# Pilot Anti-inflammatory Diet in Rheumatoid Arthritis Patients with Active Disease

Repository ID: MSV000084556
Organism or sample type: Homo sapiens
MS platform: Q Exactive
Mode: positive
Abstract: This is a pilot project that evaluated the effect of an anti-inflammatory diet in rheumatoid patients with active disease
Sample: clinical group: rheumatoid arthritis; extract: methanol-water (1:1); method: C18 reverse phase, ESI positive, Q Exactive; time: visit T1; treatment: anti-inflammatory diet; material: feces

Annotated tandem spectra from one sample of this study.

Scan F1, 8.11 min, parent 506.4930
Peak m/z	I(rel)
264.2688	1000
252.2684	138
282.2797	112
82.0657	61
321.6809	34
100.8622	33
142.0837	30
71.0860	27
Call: Head-group and chain ions give ceramide: Cer 18:1;O2/15:0, C33H65NO3, [M+H-H2O]+.
Annotated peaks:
82.0657: C5H8N+
264.2688: C18H34N+
282.2797: C18H36NO+

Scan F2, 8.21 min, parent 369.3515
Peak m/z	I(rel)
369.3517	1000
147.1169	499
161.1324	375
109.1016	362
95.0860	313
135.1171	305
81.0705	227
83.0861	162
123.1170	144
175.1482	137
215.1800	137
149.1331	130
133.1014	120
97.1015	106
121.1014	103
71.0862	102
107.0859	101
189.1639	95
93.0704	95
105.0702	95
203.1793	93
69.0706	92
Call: Ion formula C27H45+; adduct and structure open. Class: Steroids and steroid derivatives.
Candidates, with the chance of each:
18% Cholestan-3-One, CC(C)CCCC(C)C1CCC2C3CCC4CC(=O)CCC4(C)C3CCC12C as [M+H-H2O]+
7% 5-beta-cholestan-3-beta,6-beta-diol, CC(C)CCCC(C)C1CCC2C3CC(O)C4CC(O)CCC4(C)C3CCC12C as [M+H-2H2O]+
6% 5beta-cholestane-3alpha,7alpha-diol, CC(C)CCCC(C)C1CCC2C3C(O)CC4CC(O)CCC4(C)C3CCC12C as [M+H-2H2O]+
6% 5alpha-Hydroxycholesterol, CC(C)CCCC(C)C1CCC2C3CCC4(O)CC(O)CCC4(C)C3CCC12C as [M+H-2H2O]+
5% CC(C)CCCC(C)C1CCC2C3CCC4CC(O)CC(O)C4(C)C3CCC12C as [M+H-2H2O]+
58% other
Annotated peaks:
69.0706: C5H9+
71.0862: C5H11+
81.0705: C6H9+
83.0861: C6H11+
93.0704: C7H9+
95.0860: C7H11+
97.1015: C7H13+
105.0702: C8H9+
107.0859: C8H11+
109.1016: C8H13+
121.1014: C9H13+
123.1170: C9H15+
133.1014: C10H13+
135.1171: C10H15+
147.1169: C11H15+
149.1331: C11H17+
161.1324: C12H17+
175.1482: C13H19+
189.1639: C14H21+
203.1793: C15H23+
215.1800: C16H23+
369.3517: precursor

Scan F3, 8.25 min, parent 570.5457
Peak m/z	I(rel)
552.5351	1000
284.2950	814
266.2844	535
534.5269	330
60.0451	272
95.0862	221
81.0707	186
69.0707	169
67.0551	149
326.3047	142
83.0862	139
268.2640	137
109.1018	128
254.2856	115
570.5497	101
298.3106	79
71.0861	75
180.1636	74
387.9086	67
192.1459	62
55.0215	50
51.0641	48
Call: Ion C35H72NO4+, likely [M+H]+ of C35H71NO4; structure open.
Annotated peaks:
60.0451: C2H6NO+
67.0551: C5H7+
69.0707: C5H9+
71.0861: C5H11+
81.0707: C6H9+
83.0862: C6H11+
95.0862: C7H11+
109.1018: C8H13+
254.2856: C17H36N+
266.2844: C18H36N+
268.2640: C17H34NO+
284.2950: C18H38NO+
298.3106: C19H40NO+
534.5269: C35H68NO2+ (loss of 2 H2O)
552.5351: C35H70NO3+ (loss of H2O)
570.5497: precursor

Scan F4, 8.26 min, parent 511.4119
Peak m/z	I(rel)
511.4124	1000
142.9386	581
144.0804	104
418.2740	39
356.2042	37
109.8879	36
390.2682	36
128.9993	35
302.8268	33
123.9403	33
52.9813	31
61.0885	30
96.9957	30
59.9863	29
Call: Not annotated.

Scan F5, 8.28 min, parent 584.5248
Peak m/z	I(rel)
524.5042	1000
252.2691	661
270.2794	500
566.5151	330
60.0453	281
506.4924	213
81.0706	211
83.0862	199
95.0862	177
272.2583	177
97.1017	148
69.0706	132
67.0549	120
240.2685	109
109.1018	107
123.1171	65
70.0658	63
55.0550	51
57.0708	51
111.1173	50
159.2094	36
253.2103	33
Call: Ion C35H70NO5+, likely [M+H]+ of C35H69NO5; structure open.
Annotated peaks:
55.0550: C4H7+
57.0708: C4H9+
60.0453: C2H6NO+
67.0549: C5H7+
69.0706: C5H9+
70.0658: C4H8N+
81.0706: C6H9+
83.0862: C6H11+
95.0862: C7H11+
97.1017: C7H13+
109.1018: C8H13+
111.1173: C8H15+
123.1171: C9H15+
240.2685: C16H34N+
252.2691: C17H34N+
270.2794: C17H36NO+
524.5042: C33H66NO3+ (loss of C2H4O2)
566.5151: C35H68NO4+ (loss of H2O)

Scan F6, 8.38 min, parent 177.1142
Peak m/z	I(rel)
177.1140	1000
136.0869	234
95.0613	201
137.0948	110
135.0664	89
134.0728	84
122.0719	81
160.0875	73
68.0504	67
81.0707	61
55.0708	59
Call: Ion formula C9H13N4+; adduct and structure open.
Annotated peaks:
68.0504: C4H6N+
81.0707: C6H9+ (loss of C3H4N4)
95.0613: C5H7N2+ (loss of C4H6N2)
122.0719: C6H8N3+ (loss of C3H5N)
135.0664: C6H7N4+ (loss of C3H6)
136.0869: C7H10N3+ (loss of C2H3N)
137.0948: C7H11N3+•
160.0875: C9H10N3+ (loss of NH3)
177.1140: precursor

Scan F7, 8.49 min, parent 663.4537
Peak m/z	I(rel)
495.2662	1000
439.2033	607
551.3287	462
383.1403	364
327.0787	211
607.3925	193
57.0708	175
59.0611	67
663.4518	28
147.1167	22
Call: Not annotated.

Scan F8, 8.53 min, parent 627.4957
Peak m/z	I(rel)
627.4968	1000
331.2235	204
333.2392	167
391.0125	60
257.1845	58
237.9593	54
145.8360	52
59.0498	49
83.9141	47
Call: Unknown.

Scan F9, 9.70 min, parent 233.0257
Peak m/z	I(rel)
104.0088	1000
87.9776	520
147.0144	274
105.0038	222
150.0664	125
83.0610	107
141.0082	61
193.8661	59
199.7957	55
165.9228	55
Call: No annotation.

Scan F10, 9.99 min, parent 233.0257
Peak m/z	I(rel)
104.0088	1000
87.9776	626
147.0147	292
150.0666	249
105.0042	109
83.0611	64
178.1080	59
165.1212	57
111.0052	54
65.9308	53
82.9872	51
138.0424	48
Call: No annotation.

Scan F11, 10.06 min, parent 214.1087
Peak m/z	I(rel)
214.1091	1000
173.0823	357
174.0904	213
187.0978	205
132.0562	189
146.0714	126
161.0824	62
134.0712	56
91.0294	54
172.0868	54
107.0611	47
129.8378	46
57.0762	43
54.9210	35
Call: Ion formula C11H12N5+; adduct and structure open.
Annotated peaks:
91.0294: C5H3N2+
107.0611: C6H7N2+
132.0562: C7H6N3+ (loss of C4H6N2)
134.0712: C7H8N3+ (loss of C4H4N2)
146.0714: C8H8N3+ (loss of C3H4N2)
161.0824: C8H9N4+ (loss of C3H3N)
172.0868: C10H10N3+ (loss of CH2N2)
173.0823: C9H9N4+ (loss of C2H3N)
174.0904: C9H10N4+•
187.0978: C10H11N4+ (loss of HCN)
214.1091: precursor

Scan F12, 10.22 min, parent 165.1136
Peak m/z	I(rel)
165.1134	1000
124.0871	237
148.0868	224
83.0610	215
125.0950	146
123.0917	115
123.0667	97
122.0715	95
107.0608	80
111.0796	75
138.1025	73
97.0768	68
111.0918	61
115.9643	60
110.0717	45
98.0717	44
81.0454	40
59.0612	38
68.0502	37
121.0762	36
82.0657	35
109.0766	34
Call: Ion formula C8H13N4+; adduct and structure open.
Annotated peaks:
59.0612: C2H7N2+
68.0502: C4H6N+ (loss of C4H7N3)
81.0454: C4H5N2+ (loss of C4H8N2)
82.0657: C5H8N+ (loss of C3H5N3)
83.0610: C4H7N2+ (loss of C4H6N2)
97.0768: C5H9N2+ (loss of C3H4N2)
98.0717: C4H8N3+ (loss of C4H5N)
107.0608: C6H7N2+ (loss of C2H6N2)
109.0766: C6H9N2+ (loss of C2H4N2)
110.0717: C5H8N3+ (loss of C3H5N)
111.0918: C6H11N2+ (loss of C2H2N2)
121.0762: C7H9N2+ (loss of CH4N2)
122.0715: C6H8N3+ (loss of C2H5N)
123.0667: C5H7N4+ (loss of C3H6)
123.0917: C7H11N2+ (loss of CH2N2)
124.0871: C6H10N3+ (loss of C2H3N)
138.1025: C7H12N3+ (loss of HCN)
148.0868: C8H10N3+ (loss of NH3)
165.1134: precursor

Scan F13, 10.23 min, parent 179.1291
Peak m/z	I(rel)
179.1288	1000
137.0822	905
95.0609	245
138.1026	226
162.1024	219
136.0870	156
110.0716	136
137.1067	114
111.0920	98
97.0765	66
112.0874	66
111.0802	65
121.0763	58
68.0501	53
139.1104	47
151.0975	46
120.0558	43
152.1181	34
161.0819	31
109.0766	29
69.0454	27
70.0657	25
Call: Ion formula C9H15N4+; adduct and structure open.
Annotated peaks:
68.0501: C4H6N+
95.0609: C5H7N2+ (loss of C4H8N2)
97.0765: C5H9N2+ (loss of C4H6N2)
110.0716: C5H8N3+ (loss of C4H7N)
111.0920: C6H11N2+ (loss of C3H4N2)
112.0874: C5H10N3+ (loss of C4H5N)
120.0558: C6H6N3+ (loss of C3H9N)
121.0763: C7H9N2+ (loss of C2H6N2)
136.0870: C7H10N3+ (loss of C2H5N)
137.0822: C6H9N4+ (loss of C3H6)
138.1026: C7H12N3+ (loss of C2H3N)
151.0975: C7H11N4+ (loss of C2H4)
162.1024: C9H12N3+ (loss of NH3)
179.1288: precursor

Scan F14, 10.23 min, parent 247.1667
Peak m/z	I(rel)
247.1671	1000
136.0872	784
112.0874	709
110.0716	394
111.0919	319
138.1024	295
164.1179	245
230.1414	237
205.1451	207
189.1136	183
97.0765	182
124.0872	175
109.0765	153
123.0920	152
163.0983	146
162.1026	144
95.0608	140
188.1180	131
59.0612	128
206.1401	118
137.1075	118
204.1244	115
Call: Ion formula C12H19N6+; adduct and structure open. Another ion of the same compound would help confirm this.
Annotated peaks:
59.0612: C2H7N2+
95.0608: C5H7N2+
97.0765: C5H9N2+
109.0765: C6H9N2+
110.0716: C5H8N3+
111.0919: C6H11N2+
112.0874: C5H10N3+
123.0920: C7H11N2+
124.0872: C6H10N3+
136.0872: C7H10N3+
137.1075: C8H13N2+
138.1024: C7H12N3+
162.1026: C9H12N3+ (loss of C3H7N3)
163.0983: C8H11N4+ (loss of C4H8N2)
164.1179: C9H14N3+ (loss of C3H5N3)
188.1180: C11H14N3+ (loss of CH5N3)
189.1136: C10H13N4+ (loss of C2H6N2)
204.1244: C10H14N5+ (loss of C2H5N)
205.1451: C11H17N4+ (loss of CH2N2)
206.1401: C10H16N5+ (loss of C2H3N)
230.1414: C12H16N5+ (loss of NH3)
247.1671: precursor

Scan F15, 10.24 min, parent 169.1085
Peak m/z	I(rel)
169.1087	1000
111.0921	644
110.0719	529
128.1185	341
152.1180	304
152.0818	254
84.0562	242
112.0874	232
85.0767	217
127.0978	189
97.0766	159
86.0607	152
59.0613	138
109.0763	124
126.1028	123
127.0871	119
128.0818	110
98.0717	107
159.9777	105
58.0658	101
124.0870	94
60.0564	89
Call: Ion formula C7H13N4O+; adduct and structure open.
Annotated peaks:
58.0658: C3H8N+
59.0613: C2H7N2+
84.0562: C3H6N3+ (loss of C4H7NO)
85.0767: C4H9N2+ (loss of C3H4N2O)
86.0607: C4H8NO+ (loss of C3H5N3)
97.0766: C5H9N2+ (loss of C2H4N2O)
98.0717: C4H8N3+ (loss of C3H5NO)
109.0763: C6H9N2+ (loss of CH4N2O)
110.0719: C5H8N3+ (loss of C2H5NO)
111.0921: C6H11N2+ (loss of CH2N2O)
112.0874: C5H10N3+ (loss of C2H3NO)
124.0870: C6H10N3+ (loss of CH3NO)
126.1028: C6H12N3+ (loss of HNCO)
127.0871: C6H11N2O+ (loss of CH2N2)
127.0978: C5H11N4+ (loss of C2H2O)
128.0818: C5H10N3O+ (loss of C2H3N)
152.0818: C7H10N3O+ (loss of NH3)
169.1087: precursor

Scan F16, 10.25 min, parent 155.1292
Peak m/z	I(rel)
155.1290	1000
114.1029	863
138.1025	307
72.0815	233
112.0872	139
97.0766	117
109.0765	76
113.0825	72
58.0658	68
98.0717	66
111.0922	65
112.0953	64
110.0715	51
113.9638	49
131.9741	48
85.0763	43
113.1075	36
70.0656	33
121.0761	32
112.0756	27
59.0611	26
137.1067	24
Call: Ion formula C7H15N4+; adduct and structure open.
Annotated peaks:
58.0658: C3H8N+ (loss of C4H7N3)
72.0815: C4H10N+ (loss of C3H5N3)
85.0763: C4H9N2+ (loss of C3H6N2)
97.0766: C5H9N2+ (loss of C2H6N2)
98.0717: C4H8N3+ (loss of C3H7N)
109.0765: C6H9N2+ (loss of CH6N2)
110.0715: C5H8N3+ (loss of C2H7N)
111.0922: C6H11N2+ (loss of CH4N2)
112.0872: C5H10N3+ (loss of C2H5N)
113.0825: C4H9N4+ (loss of C3H6)
113.1075: C6H13N2+ (loss of CH2N2)
114.1029: C5H12N3+ (loss of C2H3N)
138.1025: C7H12N3+ (loss of NH3)
155.1290: precursor
